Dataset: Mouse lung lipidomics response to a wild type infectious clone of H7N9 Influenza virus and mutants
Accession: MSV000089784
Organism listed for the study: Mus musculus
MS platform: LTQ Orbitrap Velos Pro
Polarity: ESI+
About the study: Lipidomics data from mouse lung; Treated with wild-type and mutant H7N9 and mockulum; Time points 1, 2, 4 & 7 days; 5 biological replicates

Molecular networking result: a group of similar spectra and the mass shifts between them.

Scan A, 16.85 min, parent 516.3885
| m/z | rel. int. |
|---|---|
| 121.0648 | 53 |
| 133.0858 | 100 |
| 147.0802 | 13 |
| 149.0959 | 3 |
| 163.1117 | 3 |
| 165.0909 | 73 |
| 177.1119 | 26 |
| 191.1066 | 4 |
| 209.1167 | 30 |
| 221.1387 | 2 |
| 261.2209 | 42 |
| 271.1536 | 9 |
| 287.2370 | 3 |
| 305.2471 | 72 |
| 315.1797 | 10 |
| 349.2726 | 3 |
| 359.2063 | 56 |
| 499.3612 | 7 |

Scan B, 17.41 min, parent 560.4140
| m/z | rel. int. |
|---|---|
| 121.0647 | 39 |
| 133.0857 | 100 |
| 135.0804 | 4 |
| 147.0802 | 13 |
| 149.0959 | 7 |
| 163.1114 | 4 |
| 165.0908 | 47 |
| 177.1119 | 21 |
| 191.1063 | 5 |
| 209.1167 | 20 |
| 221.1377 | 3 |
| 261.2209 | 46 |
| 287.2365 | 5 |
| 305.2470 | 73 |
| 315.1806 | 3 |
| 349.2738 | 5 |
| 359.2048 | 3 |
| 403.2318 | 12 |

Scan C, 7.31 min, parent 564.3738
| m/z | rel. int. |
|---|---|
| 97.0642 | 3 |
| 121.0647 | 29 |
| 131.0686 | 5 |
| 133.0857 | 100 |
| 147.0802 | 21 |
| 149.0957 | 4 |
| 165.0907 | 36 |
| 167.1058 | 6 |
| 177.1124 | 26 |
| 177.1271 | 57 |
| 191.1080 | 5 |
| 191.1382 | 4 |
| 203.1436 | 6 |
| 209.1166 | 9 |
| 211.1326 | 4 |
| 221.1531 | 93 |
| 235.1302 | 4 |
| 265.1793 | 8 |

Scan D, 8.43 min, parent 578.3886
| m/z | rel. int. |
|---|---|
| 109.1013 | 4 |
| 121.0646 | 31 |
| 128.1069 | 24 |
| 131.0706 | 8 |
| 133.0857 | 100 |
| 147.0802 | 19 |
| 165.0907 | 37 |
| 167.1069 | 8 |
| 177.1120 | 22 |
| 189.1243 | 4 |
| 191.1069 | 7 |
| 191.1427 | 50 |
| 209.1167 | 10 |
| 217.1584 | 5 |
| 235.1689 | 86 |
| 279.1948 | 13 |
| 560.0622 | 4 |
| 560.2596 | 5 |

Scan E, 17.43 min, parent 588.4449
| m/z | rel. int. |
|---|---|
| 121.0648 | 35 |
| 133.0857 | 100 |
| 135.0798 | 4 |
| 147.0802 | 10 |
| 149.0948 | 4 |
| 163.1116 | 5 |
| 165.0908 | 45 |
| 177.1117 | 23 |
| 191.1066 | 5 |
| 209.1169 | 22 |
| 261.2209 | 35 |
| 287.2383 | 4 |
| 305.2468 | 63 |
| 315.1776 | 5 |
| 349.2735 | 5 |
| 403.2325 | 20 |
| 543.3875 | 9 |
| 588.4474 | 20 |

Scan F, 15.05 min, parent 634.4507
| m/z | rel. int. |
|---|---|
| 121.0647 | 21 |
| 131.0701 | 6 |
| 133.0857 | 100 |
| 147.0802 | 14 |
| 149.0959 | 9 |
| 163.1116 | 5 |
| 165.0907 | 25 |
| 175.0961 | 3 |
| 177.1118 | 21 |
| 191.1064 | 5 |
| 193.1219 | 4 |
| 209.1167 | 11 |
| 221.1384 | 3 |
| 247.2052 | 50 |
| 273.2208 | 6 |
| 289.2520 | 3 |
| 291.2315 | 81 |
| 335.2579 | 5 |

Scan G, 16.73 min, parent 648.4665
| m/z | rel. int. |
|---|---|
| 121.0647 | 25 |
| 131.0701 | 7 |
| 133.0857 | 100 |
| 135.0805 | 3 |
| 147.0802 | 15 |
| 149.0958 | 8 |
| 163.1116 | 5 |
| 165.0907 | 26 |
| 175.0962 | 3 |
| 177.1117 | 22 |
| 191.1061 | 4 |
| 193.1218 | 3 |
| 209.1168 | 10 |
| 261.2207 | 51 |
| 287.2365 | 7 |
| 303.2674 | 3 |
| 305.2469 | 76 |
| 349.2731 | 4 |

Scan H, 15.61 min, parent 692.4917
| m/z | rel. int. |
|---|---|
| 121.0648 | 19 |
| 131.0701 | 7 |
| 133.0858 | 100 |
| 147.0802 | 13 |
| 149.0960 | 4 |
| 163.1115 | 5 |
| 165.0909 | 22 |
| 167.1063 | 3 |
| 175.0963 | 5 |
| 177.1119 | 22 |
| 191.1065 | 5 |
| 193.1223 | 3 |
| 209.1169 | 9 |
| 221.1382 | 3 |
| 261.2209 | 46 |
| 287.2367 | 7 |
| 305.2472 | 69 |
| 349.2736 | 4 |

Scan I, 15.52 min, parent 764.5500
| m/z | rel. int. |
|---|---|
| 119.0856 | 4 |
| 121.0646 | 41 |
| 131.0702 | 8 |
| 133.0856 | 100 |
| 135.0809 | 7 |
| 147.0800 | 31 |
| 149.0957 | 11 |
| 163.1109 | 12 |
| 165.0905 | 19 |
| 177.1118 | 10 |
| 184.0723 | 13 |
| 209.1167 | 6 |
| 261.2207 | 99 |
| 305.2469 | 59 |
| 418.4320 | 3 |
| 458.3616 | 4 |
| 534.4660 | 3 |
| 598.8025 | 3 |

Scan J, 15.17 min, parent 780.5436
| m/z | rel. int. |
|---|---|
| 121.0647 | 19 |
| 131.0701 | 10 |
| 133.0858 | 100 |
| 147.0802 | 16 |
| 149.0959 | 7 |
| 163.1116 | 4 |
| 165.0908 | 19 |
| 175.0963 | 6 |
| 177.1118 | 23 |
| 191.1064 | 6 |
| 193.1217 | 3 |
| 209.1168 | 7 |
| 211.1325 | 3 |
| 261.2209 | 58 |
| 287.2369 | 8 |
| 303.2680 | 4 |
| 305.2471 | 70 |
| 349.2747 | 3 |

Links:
G - F: 14.0157 (+CH2)
F - C: 70.0770 (+C5H10)
F - D: 56.0621 (+C4H8)
H - G: 44.0252 (+C2H4O)
J - G: 132.0771 (+C6H12O3)
G - B: 88.0525 (+C4H8O2)
G - E: 60.0215 (+C2H4O2)
G - A: 132.0779 (+C6H12O3)
I - G: 116.0835 (+C6H12O2)

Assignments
F: [M+NH4]+ of C33H60O10: Nonoxynol-9, CCCCCCCCCc1ccc(OCCOCCOCCOCCOCCOCCOCCOCCOCCO)cc1, or an isomer much like it. Likely class: Phenol ethers.
G: Likely formula C34H62O10 ([M+NH4]+, ion C34H66NO10+).
C: Likely formula C28H50O10 ([M+NH4]+, ion C28H54NO10+).
D: Ion formula C29H56NO10+; adduct and structure open.
H: Likely formula C36H66O11 ([M+NH4]+, ion C36H70NO11+).
J: Likely formula C40H74O13 ([M+NH4]+, ion C40H78NO13+).
B: Likely formula C30H54O8 ([M+NH4]+, ion C30H58NO8+).
E: Likely formula C32H58O8 ([M+NH4]+, ion C32H62NO8+).
A: Likely formula C28H50O7 ([M+NH4]+, ion C28H54NO7+).
I: Likely formula C40H74O12 ([M+NH4]+, ion C40H78NO12+).
